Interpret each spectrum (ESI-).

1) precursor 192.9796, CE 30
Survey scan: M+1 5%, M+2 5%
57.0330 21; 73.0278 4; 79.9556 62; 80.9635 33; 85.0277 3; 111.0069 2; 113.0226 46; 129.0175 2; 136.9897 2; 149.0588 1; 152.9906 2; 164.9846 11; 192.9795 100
Likely formula C5H6O6S ([M-H]-, ion C5H5O6S-). It comes off at 88 s.
Peak formulas, by exact mass: 57.0330 C3H5O- | 73.0278 C3H5O2- | 80.9635 HO3S- | 85.0277 C4H5O2- | 113.0226 C5H5O3- loss of SO3 | 164.9846 C4H5O5S- loss of CO | 192.9795 C5H5O6S- (precursor)

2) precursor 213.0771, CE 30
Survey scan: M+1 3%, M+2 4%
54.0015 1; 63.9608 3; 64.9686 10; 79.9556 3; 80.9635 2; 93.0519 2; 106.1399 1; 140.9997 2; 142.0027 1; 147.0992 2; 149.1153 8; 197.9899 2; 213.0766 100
Not annotated. It comes off at 84 s.

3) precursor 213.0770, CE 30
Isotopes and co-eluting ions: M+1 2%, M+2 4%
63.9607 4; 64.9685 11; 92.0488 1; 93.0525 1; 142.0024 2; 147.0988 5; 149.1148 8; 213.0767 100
Unknown. It comes off at 68 s.

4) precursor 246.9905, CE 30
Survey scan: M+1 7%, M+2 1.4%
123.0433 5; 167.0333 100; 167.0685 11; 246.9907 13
Likely formula C8H8O7S ([M-H]-, ion C8H7O7S-). It comes off at 73 s.
Chance of each structure for C8H8O7S [M-H]-: 2-[4-hydroxy-3-(sulfooxy)phenyl]acetic acid, O=C(O)Cc1ccc(O)c(OS(=O)(=O)O)c1 12% | vanillic acid sulfateacid lactone, COc1cc(C(=O)O)ccc1OS(=O)(=O)O 7% | 4-methoxy-3-(sulfooxy)benzoic acid, COc1ccc(C(=O)O)cc1OS(=O)(=O)O 5% | none of these 76%
Peak formulas, by exact mass: 123.0433 C7H7O2- | 167.0333 C8H7O4- loss of SO3 | 246.9907 C8H7O7S- (precursor)

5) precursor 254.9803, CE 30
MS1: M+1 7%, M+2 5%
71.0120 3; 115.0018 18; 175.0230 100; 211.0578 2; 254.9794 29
Likely formula C6H8O9S ([M-H]-, ion C6H7O9S-). It comes off at 87 s.
Chance of each structure for C6H8O9S [M-H]-: ascorbic acid 2-sulfate, O=C1OC(C(O)CO)C(O)=C1OS(=O)(=O)O 24% | Ascorbic acid 3-sulfate, O=C1OC(C(O)CO)C(OS(=O)(=O)O)=C1O 8% | none of these 68%
Peak formulas, by exact mass: 115.0018 C4H3O4- | 175.0230 C6H7O6- loss of SO3 | 254.9794 C6H7O9S- (precursor)

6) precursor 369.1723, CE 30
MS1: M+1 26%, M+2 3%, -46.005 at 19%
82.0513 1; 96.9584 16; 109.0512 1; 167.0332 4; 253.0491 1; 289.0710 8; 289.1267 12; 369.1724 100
No confident match or formula. It comes off at 87 s.

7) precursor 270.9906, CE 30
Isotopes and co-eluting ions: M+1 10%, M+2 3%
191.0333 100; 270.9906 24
Ion formula C10H7O7S-; adduct and structure open. It comes off at 72 s.
Peak formulas, by exact mass: 191.0333 C10H7O4- loss of SO3 | 270.9906 C10H7O7S- (precursor)

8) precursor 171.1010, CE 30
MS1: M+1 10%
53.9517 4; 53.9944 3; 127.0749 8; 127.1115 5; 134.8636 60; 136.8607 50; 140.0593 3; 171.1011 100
Not annotated. It comes off at 76 s.

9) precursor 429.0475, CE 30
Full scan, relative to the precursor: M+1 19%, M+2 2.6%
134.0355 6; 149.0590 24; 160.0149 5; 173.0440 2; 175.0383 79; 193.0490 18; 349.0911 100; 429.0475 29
Likely formula C17H18O11S ([M-H]-, ion C17H17O11S-). It comes off at 87 s.
Chance of each structure for C17H18O11S [M-H]-: COc1cc(C=CC(=O)OC2CC3(O)CC(OC3=O)C2O)ccc1OS(=O)(=O)O (in silico) 13% | COc1cc(C=CC(=O)OC2C(O)CC3(O)CC2OC3=O)ccc1OS(=O)(=O)O (in silico) 4% | COc1cc(C=CC(=O)OC2CC(C(=O)O)=CC(O)C2OS(=O)(=O)O)ccc1O (in silico) 3% | none of these 80%
Peak formulas, by exact mass: 149.0590 C9H9O2- | 175.0383 C10H7O3- | 193.0490 C10H9O4- | 349.0911 C17H17O8- loss of SO3 | 429.0475 C17H17O11S- (precursor)

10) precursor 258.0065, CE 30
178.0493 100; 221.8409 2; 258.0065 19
No annotation. It comes off at 89 s.

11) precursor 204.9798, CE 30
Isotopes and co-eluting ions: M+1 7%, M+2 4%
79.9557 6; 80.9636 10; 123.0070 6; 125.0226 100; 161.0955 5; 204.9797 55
Likely formula C6H6O6S ([M-H]-, ion C6H5O6S-). Likely class: Organic sulfuric acids and derivatives. It comes off at 75 s.
Chance of each structure for C6H6O6S [M-H]-: Pyrogallol-2-O-sulfate, O=S(=O)(O)Oc1c(O)cccc1O 6% | 4-hydroxycatechol sulfate, O=S(=O)(O)Oc1cc(O)ccc1O 6% | Pyrogallol-1-O-sulphate, O=S(=O)(O)Oc1cccc(O)c1O 4% | (3,4-dihydroxyphenyl) hydrogen sulfate, O=S(=O)(O)Oc1ccc(O)c(O)c1 (in silico) 4% | none of these 80%
Peak formulas, by exact mass: 80.9636 HO3S- | 125.0226 C6H5O3- loss of SO3 | 204.9797 C6H5O6S- (precursor)

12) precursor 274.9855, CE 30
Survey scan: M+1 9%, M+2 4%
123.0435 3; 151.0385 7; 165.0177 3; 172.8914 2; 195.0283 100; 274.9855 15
Likely formula C9H8O8S ([M-H]-, ion C9H7O8S-). It comes off at 70 s.
Chance of each structure for C9H8O8S [M-H]-: 3-[4-hydroxy-3-(sulfooxy)phenyl]-2-oxopropanoic acid, O=C(O)C(=O)Cc1ccc(O)c(OS(=O)(=O)O)c1 13% | 3-(4,5-dihydroxy-2-sulfooxyphenyl)prop-2-enoic acid, O=C(O)C=Cc1cc(O)c(O)cc1OS(=O)(=O)O 3% | none of these 84%
Peak formulas, by exact mass: 151.0385 C8H7O3- | 195.0283 C9H7O5- loss of SO3 | 274.9855 C9H7O8S- (precursor)

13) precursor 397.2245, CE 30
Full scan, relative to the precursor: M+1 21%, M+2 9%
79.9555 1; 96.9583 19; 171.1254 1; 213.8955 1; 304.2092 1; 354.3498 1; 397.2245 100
No confident match or formula. It comes off at 74 s.

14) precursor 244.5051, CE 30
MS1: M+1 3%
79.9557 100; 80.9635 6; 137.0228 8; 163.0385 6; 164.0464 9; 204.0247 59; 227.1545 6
Unassigned. It comes off at 84 s.

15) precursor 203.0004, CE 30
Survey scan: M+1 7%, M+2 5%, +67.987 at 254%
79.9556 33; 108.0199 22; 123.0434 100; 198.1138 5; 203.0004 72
Likely formula C7H8O5S ([M-H]-, ion C7H7O5S-). Likely class: Organic sulfuric acids and derivatives. It comes off at 72 s.
Chance of each structure for C7H8O5S [M-H]-: 2-Methoxyphenol sulfate, COc1ccccc1OS(=O)(=O)O 26% | 3-Methoxyphenol sulfate, COc1cccc(OS(=O)(=O)O)c1 7% | none of these 67%
Peak formulas, by exact mass: 108.0199 C6H4O2-• | 123.0434 C7H7O2- loss of SO3 | 203.0004 C7H7O5S- (precursor)

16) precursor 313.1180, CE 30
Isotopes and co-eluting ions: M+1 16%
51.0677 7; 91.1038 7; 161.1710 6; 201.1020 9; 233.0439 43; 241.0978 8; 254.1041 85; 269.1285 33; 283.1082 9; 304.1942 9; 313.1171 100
Ion formula C17H17N2O4-; adduct and structure open. It comes off at 69 s.
Chance of each structure for C17H18N2O4 [M-H]-: COc1ccc2[nH]c3c(c2c1)CCN1C(=O)CC(C(=O)O)C31C (in silico) 7% | C=CC1=C(C)C(=Cc2[nH]c(C=O)c(CCC(=O)O)c2C)NC1=O 5% | CCC1=C(C)C(=O)n2c1cc1c(C)c(CC(=O)O)c(C)n1c2=O 3% | none of these 85%
Peak formulas, by exact mass: 201.1020 C12H13N2O- | 254.1041 C15H14N2O2-• | 269.1285 C16H17N2O2- loss of CO2 | 313.1171 C17H17N2O4- (precursor)

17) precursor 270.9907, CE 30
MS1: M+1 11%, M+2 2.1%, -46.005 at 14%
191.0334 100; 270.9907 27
Ion formula C10H7O7S-; adduct and structure open. It comes off at 75 s.
Peak formulas, by exact mass: 191.0334 C10H7O4- loss of SO3 | 270.9907 C10H7O7S- (precursor)

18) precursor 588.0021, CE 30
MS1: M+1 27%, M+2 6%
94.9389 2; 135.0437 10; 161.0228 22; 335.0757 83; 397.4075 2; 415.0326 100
No confident match or formula. It comes off at 81 s.

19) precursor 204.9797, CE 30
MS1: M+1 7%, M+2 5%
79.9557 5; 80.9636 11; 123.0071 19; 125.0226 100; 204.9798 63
Likely formula C6H6O6S ([M-H]-, ion C6H5O6S-). Likely class: Organic sulfuric acids and derivatives. It comes off at 82 s.
Chance of each structure for C6H6O6S [M-H]-: Pyrogallol-2-O-sulfate, O=S(=O)(O)Oc1c(O)cccc1O 6% | 4-hydroxycatechol sulfate, O=S(=O)(O)Oc1cc(O)ccc1O 6% | Pyrogallol-1-O-sulphate, O=S(=O)(O)Oc1cccc(O)c1O 4% | (3,4-dihydroxyphenyl) hydrogen sulfate, O=S(=O)(O)Oc1ccc(O)c(O)c1 (in silico) 4% | none of these 80%
Peak formulas, by exact mass: 80.9636 HO3S- | 125.0226 C6H5O3- loss of SO3 | 204.9798 C6H5O6S- (precursor)

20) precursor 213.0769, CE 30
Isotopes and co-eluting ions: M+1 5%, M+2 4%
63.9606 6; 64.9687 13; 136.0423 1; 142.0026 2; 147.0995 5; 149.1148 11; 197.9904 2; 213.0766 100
No confident match or formula. It comes off at 78 s.

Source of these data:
Acquired on: Thermo Q Exactive Plus Orbitrap
Study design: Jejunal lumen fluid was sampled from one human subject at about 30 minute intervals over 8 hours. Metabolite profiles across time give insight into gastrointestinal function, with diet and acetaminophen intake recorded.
Run type: pooled QC
Method: HILIC, negative mode
Sample metadata: material: Jejunum
Study: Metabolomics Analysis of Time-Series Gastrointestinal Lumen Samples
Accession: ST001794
